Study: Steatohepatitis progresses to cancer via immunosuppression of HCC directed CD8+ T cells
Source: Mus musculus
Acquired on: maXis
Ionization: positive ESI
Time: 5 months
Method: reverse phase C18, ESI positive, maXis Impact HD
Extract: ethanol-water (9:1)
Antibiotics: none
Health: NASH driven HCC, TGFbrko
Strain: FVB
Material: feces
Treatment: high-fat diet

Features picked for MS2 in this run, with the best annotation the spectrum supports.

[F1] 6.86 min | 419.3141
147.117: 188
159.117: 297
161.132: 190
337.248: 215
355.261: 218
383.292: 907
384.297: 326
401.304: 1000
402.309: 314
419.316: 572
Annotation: Likely formula C26H42O4 ([M+H]+, ion C26H43O4+). (p = 0.90).
Peak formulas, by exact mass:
419.316: precursor
401.304: C26H41O3+ loss of H2O
383.292: C26H39O2+ loss of 2 H2O
355.261: C24H35O2+ loss of C2H8O2
161.132: C12H17+
159.117: C12H15+
147.117: C11H15+

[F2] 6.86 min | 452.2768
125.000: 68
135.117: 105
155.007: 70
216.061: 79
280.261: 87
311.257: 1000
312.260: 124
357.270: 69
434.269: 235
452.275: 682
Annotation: The ion is C21H43NO7P+. (p = 0.94).
Peak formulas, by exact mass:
452.275: precursor
434.269: C21H41NO6P+ loss of H2O
311.257: C19H35O3+
135.117: C10H15+
125.000: C2H6O4P+

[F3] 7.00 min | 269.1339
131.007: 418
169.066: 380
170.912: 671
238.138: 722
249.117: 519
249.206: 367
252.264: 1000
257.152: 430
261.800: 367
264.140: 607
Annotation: No annotation.

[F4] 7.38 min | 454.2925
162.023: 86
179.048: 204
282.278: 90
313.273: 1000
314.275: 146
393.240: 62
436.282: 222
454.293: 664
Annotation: Fragments are those of a lysophosphatidylethanolamine. Mass fits LPE 16:0, C21H44NO7P, as [M+H]+.
Peak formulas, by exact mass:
454.293: precursor
436.282: C21H43NO6P+ loss of H2O
393.240: C19H38O6P+ loss of C2H7NO
313.273: C19H37O3+
282.278: C18H36NO+

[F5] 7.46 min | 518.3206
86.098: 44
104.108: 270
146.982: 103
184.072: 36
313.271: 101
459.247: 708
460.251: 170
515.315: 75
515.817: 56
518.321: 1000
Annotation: Tentative: LPC 16:0 (C24H50NO7P, [M+Na]+).
Peak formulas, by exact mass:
518.321: precursor
459.247: C21H41NaO7P+ loss of C3H9N
313.271: C19H37O3+
146.982: C2H5NaO4P+
104.108: C5H14NO+
86.098: C5H12N+

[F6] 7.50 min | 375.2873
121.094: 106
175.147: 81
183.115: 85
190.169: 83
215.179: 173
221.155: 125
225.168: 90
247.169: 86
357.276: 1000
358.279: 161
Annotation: The ion is C24H39O3+. (p = 0.97).
Peak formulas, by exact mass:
357.276: C24H37O2+ loss of H2O
247.169: C16H23O2+
221.155: C14H21O2+
215.179: C16H23+
175.147: C13H19+

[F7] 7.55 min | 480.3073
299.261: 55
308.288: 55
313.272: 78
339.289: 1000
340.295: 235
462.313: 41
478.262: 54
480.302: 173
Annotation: LPE 18:1, C23H46NO7P, [M+H]+; lysophosphatidylethanolamine by its class-specific fragments.
Peak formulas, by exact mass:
480.302: precursor
339.289: C21H39O3+
313.272: C19H37O3+

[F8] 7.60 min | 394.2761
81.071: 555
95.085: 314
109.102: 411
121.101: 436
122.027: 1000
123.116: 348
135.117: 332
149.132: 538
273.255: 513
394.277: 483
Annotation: Likely formula C23H39NO2S ([M+H]+, ion C23H40NO2S+). Class: Prenol lipids. (p = 0.99).
Possible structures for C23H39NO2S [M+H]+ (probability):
0.46 S-geranylgeranyl-cysteine, CC(C)=CCCC(C)=CCCC(C)=CCCC(C)=CCSCC(N)C(=O)O
0.05 CC(C)=CCCC(C)=CCCC(C)=CCCC(C)=CCNC(CS)C(=O)O
0.05 CC(C)=CCCC(C)=CCC(C=C(C)CCC=C(C)C)SCC(N)C(=O)O
0.03 CC(C)=CCCC(C)=CCCC(C)=CCCC(C)=CCOC(=O)C(N)CS
0.41 other
Peak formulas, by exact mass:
394.277: precursor
273.255: C20H33+
149.132: C11H17+
135.117: C10H15+
123.116: C9H15+
122.027: C3H8NO2S+
121.101: C9H13+
109.102: C8H13+
95.085: C7H11+

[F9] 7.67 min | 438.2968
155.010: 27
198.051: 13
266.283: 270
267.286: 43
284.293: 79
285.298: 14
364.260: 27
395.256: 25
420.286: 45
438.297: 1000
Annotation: [M+H]+ of C21H44NO6P. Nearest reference: LPE O-16:1; the fit is partial. The chain is known only by its carbons and double bonds.
Peak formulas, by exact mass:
438.297: precursor
420.286: C21H43NO5P+ loss of H2O
364.260: C18H39NO4P+ loss of C3H6O2
284.293: C18H38NO+
266.283: C18H36N+
198.051: C5H13NO5P+
155.010: C3H8O5P+

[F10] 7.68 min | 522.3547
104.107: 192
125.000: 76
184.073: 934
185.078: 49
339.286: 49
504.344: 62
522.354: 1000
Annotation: LPC 18:1, C26H52NO7P, [M+H]+; lysophosphatidylcholine by its class-specific fragments.
Peak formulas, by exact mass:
522.354: precursor
504.344: C26H51NO6P+ loss of H2O
339.286: C21H39O3+
184.073: C5H15NO4P+
125.000: C2H6O4P+
104.107: C5H14NO+

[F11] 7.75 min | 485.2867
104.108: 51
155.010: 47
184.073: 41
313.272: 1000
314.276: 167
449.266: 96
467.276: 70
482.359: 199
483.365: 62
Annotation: Tentative: LPG 16:0 (C22H45O9P, [M+H]+).
Peak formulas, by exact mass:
449.266: C22H42O7P+ loss of 2 H2O
313.272: C19H37O3+
155.010: C3H8O5P+

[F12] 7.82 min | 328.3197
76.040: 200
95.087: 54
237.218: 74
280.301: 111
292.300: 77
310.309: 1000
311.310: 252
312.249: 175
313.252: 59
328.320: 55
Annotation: Likely formula C20H41NO2 ([M+H]+, ion C20H42NO2+). (p = 0.94).
Possible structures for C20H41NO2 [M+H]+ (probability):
0.18 N,N-Dimethylsphingosine, CCCCCCCCCCCCCC=CC(O)C(CO)N(C)C
0.14 2-(ethylamino)octadec-4-ene-1,3-diol, CCCCCCCCCCCCCC=CC(O)C(CO)NCC
0.07 3-amino-5-methylnonadec-5-ene-1,4-diol, CCCCCCCCCCCCCC=C(C)C(O)C(N)CCO
0.61 other
Peak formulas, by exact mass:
328.320: precursor
310.309: C20H40NO+ loss of H2O
292.300: C20H38N+ loss of 2 H2O
280.301: C19H38N+ loss of CH4O2
76.040: C2H6NO2+

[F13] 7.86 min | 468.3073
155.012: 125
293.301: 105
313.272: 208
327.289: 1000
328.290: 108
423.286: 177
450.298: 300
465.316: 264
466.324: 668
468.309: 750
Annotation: LPE 17:0, C22H46NO7P, [M+H]+; lysophosphatidylethanolamine by its class-specific fragments.
Peak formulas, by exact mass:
468.309: precursor
450.298: C22H45NO6P+ loss of H2O
423.286: C21H44O6P+ loss of CH3NO
327.289: C20H39O3+
313.272: C19H37O3+

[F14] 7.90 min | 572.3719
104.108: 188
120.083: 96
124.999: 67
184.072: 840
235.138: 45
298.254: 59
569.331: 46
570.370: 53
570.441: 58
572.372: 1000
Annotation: Fragments are those of a lysophosphatidylcholine. Mass fits LPC 22:4, C30H54NO7P, as [M+H]+.
Peak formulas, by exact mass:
572.372: precursor
298.254: C21H32N+
184.072: C5H15NO4P+
124.999: C2H6O4P+
104.108: C5H14NO+

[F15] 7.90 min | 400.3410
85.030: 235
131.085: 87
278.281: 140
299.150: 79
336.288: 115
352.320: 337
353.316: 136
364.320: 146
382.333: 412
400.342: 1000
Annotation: The ion is C23H46NO4+. (p = 0.99).
Peak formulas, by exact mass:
382.333: C23H44NO3+ loss of H2O
364.320: C23H42NO2+ loss of 2 H2O
352.320: C22H42NO2+ loss of CH4O2
336.288: C21H38NO2+ loss of C2H8O2
131.085: C10H11+

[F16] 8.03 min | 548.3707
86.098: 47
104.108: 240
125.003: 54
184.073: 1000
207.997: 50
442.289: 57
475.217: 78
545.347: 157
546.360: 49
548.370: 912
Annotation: LPC 20:2, C28H54NO7P, [M+H]+; lysophosphatidylcholine by its class-specific fragments.
Peak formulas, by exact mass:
548.370: precursor
442.289: C20H45NO7P+
184.073: C5H15NO4P+

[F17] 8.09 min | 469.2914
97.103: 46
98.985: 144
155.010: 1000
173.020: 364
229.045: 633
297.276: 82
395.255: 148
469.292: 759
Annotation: Lipid LPG O-16:1 (C22H45O8P, [M+H]+); chains and positions are not fixed. (p = 0.94).
Peak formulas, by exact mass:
469.292: precursor
395.255: C19H40O6P+ loss of C3H6O2
229.045: C6H14O7P+
173.020: C3H10O6P+
155.010: C3H8O5P+
98.985: H4O4P+

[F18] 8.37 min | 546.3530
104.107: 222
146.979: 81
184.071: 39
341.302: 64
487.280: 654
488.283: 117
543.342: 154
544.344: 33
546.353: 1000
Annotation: Tentative: LPC 18:0 (C26H54NO7P, [M+Na]+). Branching and the place of the chain on the backbone are not determined.
Peak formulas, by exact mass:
546.353: precursor
487.280: C23H45NaO7P+ loss of C3H9N
341.302: C21H41O3+
104.107: C5H14NO+

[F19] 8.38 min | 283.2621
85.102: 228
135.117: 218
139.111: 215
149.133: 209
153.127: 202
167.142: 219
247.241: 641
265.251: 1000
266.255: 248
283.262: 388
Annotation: The ion is C18H35O2+. (p = 1.00).
Peak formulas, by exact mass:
283.262: precursor
265.251: C18H33O+ loss of H2O
247.241: C18H31+ loss of 2 H2O
167.142: C11H19O+
153.127: C10H17O+
149.133: C11H17+
139.111: C9H15O+
135.117: C10H15+
85.102: C6H13+

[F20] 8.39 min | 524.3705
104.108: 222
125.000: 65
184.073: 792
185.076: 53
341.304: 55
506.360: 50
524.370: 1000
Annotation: lysophosphatidylcholine; LPC 18:0; C26H54NO7P; [M+H]+.
Peak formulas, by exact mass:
524.370: precursor
506.360: C26H53NO6P+ loss of H2O
341.304: C21H41O3+
184.073: C5H15NO4P+
125.000: C2H6O4P+
104.108: C5H14NO+

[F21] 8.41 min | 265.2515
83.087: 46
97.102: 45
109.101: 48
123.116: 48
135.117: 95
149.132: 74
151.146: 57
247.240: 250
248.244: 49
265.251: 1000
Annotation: The ion is C18H33O+. (p = 1.00) May be an in-source fragment of F19.
Peak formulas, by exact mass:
265.251: precursor
247.240: C18H31+ loss of H2O
149.132: C11H17+
135.117: C10H15+
123.116: C9H15+
109.101: C8H13+
97.102: C7H13+

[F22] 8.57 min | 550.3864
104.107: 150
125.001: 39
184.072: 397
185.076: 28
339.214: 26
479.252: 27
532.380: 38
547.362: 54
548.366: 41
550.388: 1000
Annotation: lysophosphatidylcholine; LPC 20:1; C28H56NO7P; [M+H]+.
Peak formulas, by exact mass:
550.388: precursor
184.072: C5H15NO4P+
125.001: C2H6O4P+
104.107: C5H14NO+

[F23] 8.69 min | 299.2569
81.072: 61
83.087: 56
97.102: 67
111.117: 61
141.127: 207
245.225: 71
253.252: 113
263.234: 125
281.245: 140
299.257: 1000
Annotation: The ion is C18H35O3+. (p = 1.00).
Peak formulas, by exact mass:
299.257: precursor
281.245: C18H33O2+ loss of H2O
253.252: C17H33O+ loss of CH2O2
245.225: C18H29+ loss of 3 H2O
141.127: C9H17O+
111.117: C8H15+
97.102: C7H13+
83.087: C6H11+

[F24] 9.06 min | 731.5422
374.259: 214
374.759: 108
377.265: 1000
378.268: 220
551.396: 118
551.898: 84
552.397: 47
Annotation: The ion is C42H76NaO8+. (p = 0.99).
Peak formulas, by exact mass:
551.396: C32H55O7+

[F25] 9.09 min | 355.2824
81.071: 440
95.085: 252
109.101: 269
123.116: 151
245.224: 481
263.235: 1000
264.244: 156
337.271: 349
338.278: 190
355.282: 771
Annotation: Likely formula C21H38O4 ([M+H]+, ion C21H39O4+). Class: Fatty Acyls. (p = 0.94).
Peak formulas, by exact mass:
355.282: precursor
337.271: C21H37O3+ loss of H2O
263.235: C18H31O+ loss of C3H8O3
245.224: C18H29+
123.116: C9H15+
109.101: C8H13+
95.085: C7H11+

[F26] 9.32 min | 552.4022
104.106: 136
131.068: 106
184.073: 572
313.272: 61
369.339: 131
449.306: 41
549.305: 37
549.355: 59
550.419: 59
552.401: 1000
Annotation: Lipid: LPC 20:0 (C28H58NO7P, [M+H]+).
Peak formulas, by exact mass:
552.401: precursor
313.272: C19H37O3+
184.073: C5H15NO4P+
104.106: C5H14NO+

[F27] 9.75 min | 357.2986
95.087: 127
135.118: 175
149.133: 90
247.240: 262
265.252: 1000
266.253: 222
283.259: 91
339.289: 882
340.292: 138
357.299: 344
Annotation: Level 3: C21H40O4 | [M+H]+ | MG 18:1 or isomer.
Peak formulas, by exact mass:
357.299: precursor
339.289: C21H39O3+ loss of H2O
265.252: C18H33O+ loss of C3H8O3
247.240: C18H31+
149.133: C11H17+
135.118: C10H15+

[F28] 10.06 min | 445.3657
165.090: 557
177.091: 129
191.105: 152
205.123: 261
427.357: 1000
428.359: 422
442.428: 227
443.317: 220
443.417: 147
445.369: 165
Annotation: The ion is C29H49O3+. (p = 0.94).
Peak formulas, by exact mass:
445.369: precursor
427.357: C29H47O2+ loss of H2O
205.123: C13H17O2+
191.105: C12H15O2+
177.091: C11H13O2+
165.090: C10H13O2+

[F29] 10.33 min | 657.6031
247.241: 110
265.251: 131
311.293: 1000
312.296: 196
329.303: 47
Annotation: The ion is C40H81O6+. (p = 0.99).
Peak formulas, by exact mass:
329.303: C20H41O3+
311.293: C20H39O2+
265.251: C18H33O+
247.241: C18H31+

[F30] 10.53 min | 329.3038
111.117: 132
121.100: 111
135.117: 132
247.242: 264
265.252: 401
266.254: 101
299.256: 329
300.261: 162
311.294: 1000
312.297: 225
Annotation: Likely formula C20H40O3 ([M+H]+, ion C20H41O3+). (p = 0.96).
Possible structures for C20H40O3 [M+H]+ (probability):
0.09 ethyl 12-hydroxyoctadecanoate, CCCCCCC(O)CCCCCCCCCCC(=O)OCC
0.07 ethyl 10-hydroxyoctadecanoate, CCCCCCCCC(O)CCCCCCCCC(=O)OCC
0.06 ethyl 9-hydroxyoctadecanoate, CCCCCCCCCC(O)CCCCCCCC(=O)OCC
0.78 other
Peak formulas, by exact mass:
311.294: C20H39O2+ loss of H2O
299.256: C18H35O3+ loss of C2H6
265.252: C18H33O+ loss of C2H8O2
247.242: C18H31+ loss of C2H10O3
135.117: C10H15+
121.100: C9H13+
111.117: C8H15+
